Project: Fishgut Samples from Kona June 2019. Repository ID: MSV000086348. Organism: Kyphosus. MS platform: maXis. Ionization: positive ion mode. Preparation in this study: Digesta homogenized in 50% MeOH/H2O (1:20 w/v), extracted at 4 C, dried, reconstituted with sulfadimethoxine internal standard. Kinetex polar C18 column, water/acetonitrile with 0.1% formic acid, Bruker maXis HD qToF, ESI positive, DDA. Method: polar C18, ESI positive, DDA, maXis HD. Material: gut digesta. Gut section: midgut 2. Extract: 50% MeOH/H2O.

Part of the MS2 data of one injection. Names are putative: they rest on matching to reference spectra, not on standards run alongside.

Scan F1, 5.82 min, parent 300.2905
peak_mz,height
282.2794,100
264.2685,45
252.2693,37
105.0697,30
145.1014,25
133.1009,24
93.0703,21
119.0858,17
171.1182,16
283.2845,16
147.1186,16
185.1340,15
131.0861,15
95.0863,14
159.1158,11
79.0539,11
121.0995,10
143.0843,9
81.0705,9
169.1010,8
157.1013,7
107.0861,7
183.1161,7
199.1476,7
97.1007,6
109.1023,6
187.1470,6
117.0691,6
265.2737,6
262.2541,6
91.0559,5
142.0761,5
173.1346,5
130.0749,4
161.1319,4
Ion formula C18H38NO2+; adduct and structure open. Confidence 1.00.
Peak formulas, by exact mass: 282.2794 = C18H36NO+ (H2O lost); 264.2685 = C18H34N+ (2 H2O lost); 252.2693 = C17H34N+ (CH4O2 lost); 161.1319 = C12H17+ (C6H21NO2 lost); 133.1009 = C10H13+ (C8H25NO2 lost); 119.0858 = C9H11+ (C9H27NO2 lost); 109.1023 = C8H13+ (C10H25NO2 lost); 107.0861 = C8H11+ (C10H27NO2 lost); 105.0697 = C8H9+ (C10H29NO2 lost); 97.1007 = C7H13+; 95.0863 = C7H11+; 93.0703 = C7H9+; 81.0705 = C6H9+; 79.0539 = C6H7+

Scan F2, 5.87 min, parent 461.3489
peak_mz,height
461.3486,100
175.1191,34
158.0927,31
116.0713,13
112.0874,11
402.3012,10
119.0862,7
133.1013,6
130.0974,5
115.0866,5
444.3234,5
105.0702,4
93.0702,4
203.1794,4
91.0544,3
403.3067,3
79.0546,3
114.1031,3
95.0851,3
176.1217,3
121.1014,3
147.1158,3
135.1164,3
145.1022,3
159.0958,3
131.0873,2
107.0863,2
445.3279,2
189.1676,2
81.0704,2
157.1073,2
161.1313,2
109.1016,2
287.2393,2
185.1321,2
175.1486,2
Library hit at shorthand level: FA 20:4 amide of arginine | C26H44N4O3 | [M+H]+. The chain is known only by its carbons and double bonds.
Peak formulas, by exact mass: 461.3486 = precursor; 444.3234 = C26H42N3O3+ (NH3 lost); 402.3012 = C25H40NO3+ (CH5N3 lost); 203.1794 = C15H23+; 185.1321 = C14H17+; 175.1486 = C13H19+; 175.1191 = C6H15N4O2+; 158.0927 = C6H12N3O2+; 145.1022 = C11H13+; 135.1164 = C10H15+; 133.1013 = C10H13+; 130.0974 = C5H12N3O+; 121.1014 = C9H13+; 119.0862 = C9H11+; 116.0713 = C5H10NO2+; 115.0866 = C5H11N2O+; 114.1031 = C5H12N3+; 112.0874 = C5H10N3+; 109.1016 = C8H13+; 107.0863 = C8H11+; 105.0702 = C8H9+; 95.0851 = C7H11+; 93.0702 = C7H9+; 91.0544 = C7H7+; 81.0704 = C6H9+; 79.0546 = C6H7+

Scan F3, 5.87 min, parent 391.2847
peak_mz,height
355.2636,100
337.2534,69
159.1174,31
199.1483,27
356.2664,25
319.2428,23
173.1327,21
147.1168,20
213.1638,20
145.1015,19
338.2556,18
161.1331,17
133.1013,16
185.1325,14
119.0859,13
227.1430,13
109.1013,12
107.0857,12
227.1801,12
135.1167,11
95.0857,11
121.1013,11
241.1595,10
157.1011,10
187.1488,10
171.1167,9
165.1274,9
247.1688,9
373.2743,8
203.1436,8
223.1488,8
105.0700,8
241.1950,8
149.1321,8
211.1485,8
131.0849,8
Ion formula C24H39O4+; adduct and structure open. Likely class: Steroids and steroid derivatives. Possibly formed in the source. Confidence 1.00.
Peak formulas, by exact mass: 373.2743 = C24H37O3+ (H2O lost); 355.2636 = C24H35O2+ (2 H2O lost); 337.2534 = C24H33O+ (3 H2O lost); 319.2428 = C24H31+ (H8O4 lost); 247.1688 = C16H23O2+ (C8H16O2 lost); 241.1950 = C18H25+ (C6H14O4 lost); 227.1801 = C17H23+ (C7H16O4 lost); 213.1638 = C16H21+ (C8H18O4 lost); 211.1485 = C16H19+ (C8H20O4 lost); 203.1436 = C14H19O+ (C10H20O3 lost); 199.1483 = C15H19+ (C9H20O4 lost); 187.1488 = C14H19+; 185.1325 = C14H17+; 173.1327 = C13H17+; 171.1167 = C13H15+; 165.1274 = C11H17O+; 161.1331 = C12H17+; 159.1174 = C12H15+; 157.1011 = C12H13+; 149.1321 = C11H17+; 147.1168 = C11H15+; 145.1015 = C11H13+; 135.1167 = C10H15+; 133.1013 = C10H13+; 131.0849 = C10H11+; 121.1013 = C9H13+; 119.0859 = C9H11+; 109.1013 = C8H13+; 107.0857 = C8H11+; 105.0700 = C8H9+; 95.0857 = C7H11+

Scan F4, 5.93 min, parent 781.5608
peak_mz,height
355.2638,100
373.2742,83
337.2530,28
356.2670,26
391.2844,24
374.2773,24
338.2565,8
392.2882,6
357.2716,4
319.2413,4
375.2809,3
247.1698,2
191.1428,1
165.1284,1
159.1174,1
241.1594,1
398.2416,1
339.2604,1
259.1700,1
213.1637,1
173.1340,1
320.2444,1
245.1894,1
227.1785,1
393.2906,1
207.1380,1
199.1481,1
Ion formula C48H77O8+; adduct and structure open. Likely class: Steroids and steroid derivatives. Confidence 1.00.
Peak formulas, by exact mass: 391.2844 = C24H39O4+; 373.2742 = C24H37O3+; 355.2638 = C24H35O2+; 337.2530 = C24H33O+

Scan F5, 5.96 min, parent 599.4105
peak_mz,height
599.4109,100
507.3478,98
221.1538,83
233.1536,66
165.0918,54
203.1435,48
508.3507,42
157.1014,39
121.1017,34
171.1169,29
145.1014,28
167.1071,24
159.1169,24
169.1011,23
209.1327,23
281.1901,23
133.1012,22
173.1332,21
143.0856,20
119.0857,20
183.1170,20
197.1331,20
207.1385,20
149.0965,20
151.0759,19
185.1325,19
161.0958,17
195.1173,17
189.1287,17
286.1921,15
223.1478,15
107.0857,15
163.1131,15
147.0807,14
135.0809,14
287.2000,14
Ion formula C40H55O4+; adduct and structure open. Likely class: Prenol lipids. Confidence 0.99.
Peak formulas, by exact mass: 599.4109 = precursor; 507.3478 = C33H47O4+ (C7H8 lost); 287.2000 = C19H27O2+; 286.1921 = C19H26O2+•; 281.1901 = C20H25O+; 233.1536 = C15H21O2+; 223.1478 = C17H19+; 221.1538 = C14H21O2+; 209.1327 = C16H17+; 207.1385 = C13H19O2+; 203.1435 = C14H19O+; 197.1331 = C15H17+; 195.1173 = C15H15+; 189.1287 = C13H17O+; 185.1325 = C14H17+; 183.1170 = C14H15+; 173.1332 = C13H17+; 171.1169 = C13H15+; 169.1011 = C13H13+; 167.1071 = C10H15O2+; 165.0918 = C10H13O2+; 161.0958 = C11H13O+; 159.1169 = C12H15+; 157.1014 = C12H13+; 151.0759 = C9H11O2+; 149.0965 = C10H13O+; 147.0807 = C10H11O+; 145.1014 = C11H13+; 143.0856 = C11H11+; 135.0809 = C9H11O+; 133.1012 = C10H13+; 121.1017 = C9H13+; 119.0857 = C9H11+; 107.0857 = C8H11+

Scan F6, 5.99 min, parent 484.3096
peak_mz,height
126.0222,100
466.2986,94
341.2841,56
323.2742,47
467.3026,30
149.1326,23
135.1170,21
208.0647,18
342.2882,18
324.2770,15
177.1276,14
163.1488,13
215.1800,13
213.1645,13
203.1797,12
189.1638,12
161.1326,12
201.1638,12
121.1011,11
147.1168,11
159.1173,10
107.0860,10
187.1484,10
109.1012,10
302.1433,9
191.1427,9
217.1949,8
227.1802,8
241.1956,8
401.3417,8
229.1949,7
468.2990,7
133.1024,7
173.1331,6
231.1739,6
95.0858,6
Taurolithocholic acid, C26H45NO5S, [M+H]+, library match (level 2). SMILES CC(CCC(=O)NCCS(=O)(=O)O)C1CCC2C3CCC4CC(O)CCC4(C)C3CCC12C. Class: Lipids and lipid-like molecules > Steroids and steroid derivatives.
Peak formulas, by exact mass: 466.2986 = C26H44NO4S+ (H2O lost); 341.2841 = C24H37O+ (C2H9NO4S lost); 323.2742 = C24H35+ (C2H11NO5S lost); 302.1433 = C14H24NO4S+ (C12H22O lost); 241.1956 = C18H25+; 231.1739 = C16H23O+; 229.1949 = C17H25+; 227.1802 = C17H23+; 217.1949 = C16H25+; 215.1800 = C16H23+; 213.1645 = C16H21+; 208.0647 = C7H14NO4S+ (piece *C(C)CCC(=O)NCCS(=O)(=O)O); 203.1797 = C15H23+; 201.1638 = C15H21+; 191.1427 = C13H19O+; 189.1638 = C14H21+; 187.1484 = C14H19+; 177.1276 = C12H17O+; 173.1331 = C13H17+; 163.1488 = C12H19+; 161.1326 = C12H17+; 159.1173 = C12H15+; 149.1326 = C11H17+; 147.1168 = C11H15+; 135.1170 = C10H15+; 133.1024 = C10H13+; 126.0222 = C2H8NO3S+; 121.1011 = C9H13+; 109.1012 = C8H13+; 107.0860 = C8H11+

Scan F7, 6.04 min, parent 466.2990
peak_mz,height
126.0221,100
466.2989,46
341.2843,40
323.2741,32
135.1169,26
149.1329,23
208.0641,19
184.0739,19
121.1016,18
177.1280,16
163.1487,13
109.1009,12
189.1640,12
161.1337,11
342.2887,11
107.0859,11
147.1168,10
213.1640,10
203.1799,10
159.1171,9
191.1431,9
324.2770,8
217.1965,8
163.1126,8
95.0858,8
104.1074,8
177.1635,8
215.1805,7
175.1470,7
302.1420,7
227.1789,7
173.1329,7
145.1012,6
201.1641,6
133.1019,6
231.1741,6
Ion formula C26H44NO4S+; adduct and structure open. Likely class: Steroids and steroid derivatives. Confidence 1.00.
Peak formulas, by exact mass: 466.2989 = precursor; 341.2843 = C24H37O+ (C2H7NO3S lost); 323.2741 = C24H35+ (C2H9NO4S lost); 302.1420 = C14H24NO4S+ (C12H20 lost); 231.1741 = C16H23O+; 227.1789 = C17H23+; 217.1965 = C16H25+; 215.1805 = C16H23+; 213.1640 = C16H21+; 208.0641 = C7H14NO4S+; 203.1799 = C15H23+; 201.1641 = C15H21+; 191.1431 = C13H19O+; 189.1640 = C14H21+; 184.0739 = C9H12O4+•; 177.1635 = C13H21+; 177.1280 = C12H17O+; 173.1329 = C13H17+; 163.1487 = C12H19+; 163.1126 = C11H15O+; 161.1337 = C12H17+; 159.1171 = C12H15+; 149.1329 = C11H17+; 147.1168 = C11H15+; 145.1012 = C11H13+; 135.1169 = C10H15+; 133.1019 = C10H13+; 126.0221 = C2H8NO3S+; 121.1016 = C9H13+; 109.1009 = C8H13+; 107.0859 = C8H11+; 104.1074 = C5H14NO+; 95.0858 = C7H11+

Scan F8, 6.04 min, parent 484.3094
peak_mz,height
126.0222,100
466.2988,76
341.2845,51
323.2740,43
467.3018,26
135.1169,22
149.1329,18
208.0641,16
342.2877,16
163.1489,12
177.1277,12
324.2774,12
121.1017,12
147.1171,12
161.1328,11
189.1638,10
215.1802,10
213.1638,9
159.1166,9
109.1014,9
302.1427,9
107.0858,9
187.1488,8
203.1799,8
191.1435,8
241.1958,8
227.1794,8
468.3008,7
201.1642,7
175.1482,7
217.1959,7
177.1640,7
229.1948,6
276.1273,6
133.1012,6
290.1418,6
Level 2: Taurolithocholic acid | C26H45NO5S | [M+H]+ | CC(CCC(=O)NCCS(=O)(=O)O)C1CCC2C3CCC4CC(O)CCC4(C)C3CCC12C.
Peak formulas, by exact mass: 466.2988 = C26H44NO4S+ (H2O lost); 341.2845 = C24H37O+ (C2H9NO4S lost); 323.2740 = C24H35+ (C2H11NO5S lost); 302.1427 = C14H24NO4S+ (C12H22O lost); 290.1418 = C13H24NO4S+ (C13H22O lost); 276.1273 = C12H22NO4S+; 241.1958 = C18H25+; 229.1948 = C17H25+; 227.1794 = C17H23+; 217.1959 = C16H25+; 215.1802 = C16H23+; 213.1638 = C16H21+; 208.0641 = C7H14NO4S+ (piece *C(C)CCC(=O)NCCS(=O)(=O)O); 203.1799 = C15H23+; 201.1642 = C15H21+; 191.1435 = C13H19O+; 189.1638 = C14H21+; 187.1488 = C14H19+; 177.1640 = C13H21+; 177.1277 = C12H17O+; 175.1482 = C13H19+; 163.1489 = C12H19+; 161.1328 = C12H17+; 159.1166 = C12H15+; 149.1329 = C11H17+; 147.1171 = C11H15+; 135.1169 = C10H15+; 133.1012 = C10H13+; 126.0222 = C2H8NO3S+; 121.1017 = C9H13+; 109.1014 = C8H13+; 107.0858 = C8H11+

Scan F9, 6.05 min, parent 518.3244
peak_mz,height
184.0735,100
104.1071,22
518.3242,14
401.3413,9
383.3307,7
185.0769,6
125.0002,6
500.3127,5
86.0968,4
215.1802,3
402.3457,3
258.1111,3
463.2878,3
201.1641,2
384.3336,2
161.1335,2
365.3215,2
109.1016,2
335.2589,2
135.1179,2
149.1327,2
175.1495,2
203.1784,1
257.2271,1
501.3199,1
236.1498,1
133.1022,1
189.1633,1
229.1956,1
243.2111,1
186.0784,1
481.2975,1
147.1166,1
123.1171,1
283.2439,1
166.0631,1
[M+H]+ of LPC 18:3, C26H48NO7P (rule-based lipid annotation).
Peak formulas, by exact mass: 518.3242 = precursor; 500.3127 = C26H47NO6P+ (H2O lost); 184.0735 = C5H15NO4P+; 125.0002 = C2H6O4P+; 104.1071 = C5H14NO+; 86.0968 = C5H12N+

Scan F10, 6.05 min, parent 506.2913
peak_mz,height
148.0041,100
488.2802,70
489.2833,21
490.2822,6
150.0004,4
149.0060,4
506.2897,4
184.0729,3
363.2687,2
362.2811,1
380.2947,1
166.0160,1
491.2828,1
Ion C26H45NNaO5S+, likely [M+Na]+ of C26H45NO5S; structure open. Likely class: Steroids and steroid derivatives. Confidence 1.00.
Peak formulas, by exact mass: 506.2897 = precursor; 488.2802 = C26H43NNaO4S+ (H2O lost); 150.0004 = C7H4NOS+
Structure candidates for C26H45NO5S [M+Na]+, most likely first: CC(CCC(=O)NCCS(=O)(=O)O)C1CCC2C3C(O)CC4CCCCC4(C)C3CCC12C (0.08); CC(CCC(=O)NCCS(=O)(=O)O)C1CCC2C3CCC4CC(O)CCC4(C)C3CC(C)C12 (0.04); something else (0.88)

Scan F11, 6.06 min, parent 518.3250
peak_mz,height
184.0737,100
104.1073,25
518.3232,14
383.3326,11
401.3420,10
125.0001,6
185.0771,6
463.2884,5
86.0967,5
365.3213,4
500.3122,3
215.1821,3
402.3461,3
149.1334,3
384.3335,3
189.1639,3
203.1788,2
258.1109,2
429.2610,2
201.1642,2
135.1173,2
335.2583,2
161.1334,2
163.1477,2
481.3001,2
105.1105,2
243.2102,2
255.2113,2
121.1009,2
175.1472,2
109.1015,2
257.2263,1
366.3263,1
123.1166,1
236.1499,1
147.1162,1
Level 3: LPC 18:3 | C26H48NO7P | [M+H]+. Double-bond position and branching are not determined.
Peak formulas, by exact mass: 518.3232 = precursor; 184.0737 = C5H15NO4P+; 125.0001 = C2H6O4P+; 104.1073 = C5H14NO+; 86.0967 = C5H12N+

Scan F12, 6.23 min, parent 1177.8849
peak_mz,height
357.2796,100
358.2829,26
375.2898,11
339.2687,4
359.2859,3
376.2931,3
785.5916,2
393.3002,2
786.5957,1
No confident match or formula.

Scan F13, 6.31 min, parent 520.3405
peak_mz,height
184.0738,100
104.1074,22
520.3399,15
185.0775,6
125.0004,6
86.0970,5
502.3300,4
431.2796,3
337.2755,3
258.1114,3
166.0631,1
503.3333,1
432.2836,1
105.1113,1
LPC 18:2, C26H50NO7P, [M+H]+; lysophosphatidylcholine by its class-specific fragments.
Peak formulas, by exact mass: 520.3399 = precursor; 502.3300 = C26H49NO6P+ (H2O lost); 184.0738 = C5H15NO4P+; 125.0004 = C2H6O4P+; 104.1074 = C5H14NO+; 86.0970 = C5H12N+

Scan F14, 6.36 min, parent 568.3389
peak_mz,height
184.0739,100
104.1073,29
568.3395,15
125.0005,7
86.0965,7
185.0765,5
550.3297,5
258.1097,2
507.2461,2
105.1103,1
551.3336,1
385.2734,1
Fragments are those of a lysophosphatidylcholine. Mass fits LPC 22:6, C30H50NO7P, as [M+H]+. The chain is known only by its carbons and double bonds.
Peak formulas, by exact mass: 568.3395 = precursor; 550.3297 = C30H49NO6P+ (H2O lost); 184.0739 = C5H15NO4P+; 125.0005 = C2H6O4P+; 104.1073 = C5H14NO+; 86.0965 = C5H12N+

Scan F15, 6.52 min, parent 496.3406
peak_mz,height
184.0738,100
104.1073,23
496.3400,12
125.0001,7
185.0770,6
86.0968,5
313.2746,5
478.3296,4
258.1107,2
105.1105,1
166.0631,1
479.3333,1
Lipid: LPC 16:0 (C24H50NO7P, [M+H]+).
Peak formulas, by exact mass: 496.3400 = precursor; 313.2746 = C19H37O3+ (C5H14NO4P lost); 184.0738 = C5H15NO4P+; 125.0001 = C2H6O4P+; 104.1073 = C5H14NO+; 86.0968 = C5H12N+

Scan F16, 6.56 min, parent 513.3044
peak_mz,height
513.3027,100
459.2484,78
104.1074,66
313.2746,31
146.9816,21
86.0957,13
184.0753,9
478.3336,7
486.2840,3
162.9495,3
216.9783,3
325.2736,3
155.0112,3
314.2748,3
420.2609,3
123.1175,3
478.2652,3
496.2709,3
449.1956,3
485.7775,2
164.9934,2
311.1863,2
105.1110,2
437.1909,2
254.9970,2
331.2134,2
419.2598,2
No annotation.

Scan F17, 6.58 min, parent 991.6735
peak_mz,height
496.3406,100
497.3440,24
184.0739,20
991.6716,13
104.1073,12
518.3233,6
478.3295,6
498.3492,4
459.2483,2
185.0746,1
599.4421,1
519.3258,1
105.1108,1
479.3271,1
Ion formula C48H101N2O14P2+; adduct and structure open. Likely class: Glycerophospholipids. Confidence 0.98.
Peak formulas, by exact mass: 991.6716 = precursor; 478.3295 = C24H49NO6P+; 184.0739 = C5H15NO4P+; 104.1073 = C5H14NO+

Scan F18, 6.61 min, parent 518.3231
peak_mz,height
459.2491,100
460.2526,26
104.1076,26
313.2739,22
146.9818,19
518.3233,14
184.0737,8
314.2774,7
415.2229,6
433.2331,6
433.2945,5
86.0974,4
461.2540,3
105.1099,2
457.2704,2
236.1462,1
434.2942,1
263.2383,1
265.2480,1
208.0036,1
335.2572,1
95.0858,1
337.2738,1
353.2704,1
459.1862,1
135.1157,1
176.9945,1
[M+Na]+ of C24H50NO7P. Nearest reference: LPC 16:0; the fit is partial. (lysophosphatidylcholine).
Peak formulas, by exact mass: 518.3233 = precursor; 459.2491 = C21H41NaO7P+ (C3H9N lost); 415.2229 = C19H37NaO6P+ (C5H13NO lost); 313.2739 = C19H37O3+; 146.9818 = C2H5NaO4P+; 104.1076 = C5H14NO+; 95.0858 = C7H11+; 86.0974 = C5H12N+
